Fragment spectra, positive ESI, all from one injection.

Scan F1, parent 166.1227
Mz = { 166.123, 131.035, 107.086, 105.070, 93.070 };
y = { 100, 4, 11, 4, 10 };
label = ["C10H16NO+ (precursor)", "", "C8H11+ (C2H5NO lost)", "C8H9+ (C2H7NO lost)", "C7H9+ (C3H7NO lost)"]
Composition C10H16NO+; not identified further. Estimated probability 1.00. tR 0.3 min.

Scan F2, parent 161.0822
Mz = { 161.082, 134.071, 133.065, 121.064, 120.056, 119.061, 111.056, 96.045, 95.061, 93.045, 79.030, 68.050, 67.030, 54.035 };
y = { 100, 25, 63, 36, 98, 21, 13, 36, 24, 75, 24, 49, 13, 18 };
label = ["C8H9N4+ (precursor)", "C7H8N3+ (HCN lost)", "", "C6H7N3+•", "C6H6N3+ (C2H3N lost)", "C7H7N2+ (CH2N2 lost)", "", "", "C5H7N2+ (C3H2N2 lost)", "C5H5N2+ (C3H4N2 lost)", "C4H3N2+ (C4H6N2 lost)", "C4H6N+ (C4H3N3 lost)", "C3H3N2+ (C5H6N2 lost)", "C3H4N+"]
Composition C8H9N4+; not identified further. Estimated probability 1.00. tR 0.3 min.

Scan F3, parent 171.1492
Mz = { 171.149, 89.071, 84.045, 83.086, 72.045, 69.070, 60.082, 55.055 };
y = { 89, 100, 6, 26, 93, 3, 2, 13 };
label = ["C9H19N2O+ (precursor)", "C3H9N2O+ (C6H10 lost)", "C4H6NO+ (C5H13N lost)", "C6H11+ (C3H8N2O lost)", "C3H6NO+ (C6H13N lost)", "", "", "C4H7+"]
Ion C9H19N2O+, likely [M+H]+ of C9H18N2O; structure open. Estimated probability 0.90. tR 0.3 min.
Candidates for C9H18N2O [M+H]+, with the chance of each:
- 3-Cyclohexyl-1,1-dimethylurea, CN(C)C(=O)NC1CCCCC1, p=0.28
- not listed, p=0.72

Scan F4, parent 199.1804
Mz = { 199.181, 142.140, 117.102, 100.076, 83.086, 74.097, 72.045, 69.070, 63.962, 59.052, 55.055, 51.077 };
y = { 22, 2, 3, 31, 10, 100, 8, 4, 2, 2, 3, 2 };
label = ["C11H23N2O+ (precursor)", "", "", "C5H10NO+ (C6H13N lost)", "C6H11+", "C4H12N+", "C3H6NO+", "C5H9+", "", "", "", ""]
Ion C11H23N2O+, likely [M+H]+ of C11H22N2O; structure open. Likely class: Organic carbonic acids and derivatives. Estimated probability 0.96. tR 0.3 min.
Candidates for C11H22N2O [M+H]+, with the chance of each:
- 3-cyclohexyl-1,1-diethylurea, CCN(CC)C(=O)NC1CCCCC1, p=0.20
- not listed, p=0.80

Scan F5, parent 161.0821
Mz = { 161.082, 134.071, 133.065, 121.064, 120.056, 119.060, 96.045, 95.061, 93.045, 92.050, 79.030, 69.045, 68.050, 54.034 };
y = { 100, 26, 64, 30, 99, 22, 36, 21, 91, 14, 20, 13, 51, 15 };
label = ["C8H9N4+ (precursor)", "C7H8N3+ (HCN lost)", "", "C6H7N3+•", "C6H6N3+ (C2H3N lost)", "C7H7N2+ (CH2N2 lost)", "", "C5H7N2+ (C3H2N2 lost)", "C5H5N2+ (C3H4N2 lost)", "C6H6N+ (C2H3N3 lost)", "C4H3N2+ (C4H6N2 lost)", "C3H5N2+ (C5H4N2 lost)", "C4H6N+ (C4H3N3 lost)", "C3H4N+"]
Composition C8H9N4+; not identified further. Estimated probability 1.00. tR 0.4 min.

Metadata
Species: Escherichia coli
Mass spectrometer: Q Exactive HF
Study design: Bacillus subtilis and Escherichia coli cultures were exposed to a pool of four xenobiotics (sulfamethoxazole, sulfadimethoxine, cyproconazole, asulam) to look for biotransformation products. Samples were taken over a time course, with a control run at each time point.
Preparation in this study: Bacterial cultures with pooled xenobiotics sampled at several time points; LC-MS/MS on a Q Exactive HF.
Time: time point 7
Method: Q Exactive HF
Data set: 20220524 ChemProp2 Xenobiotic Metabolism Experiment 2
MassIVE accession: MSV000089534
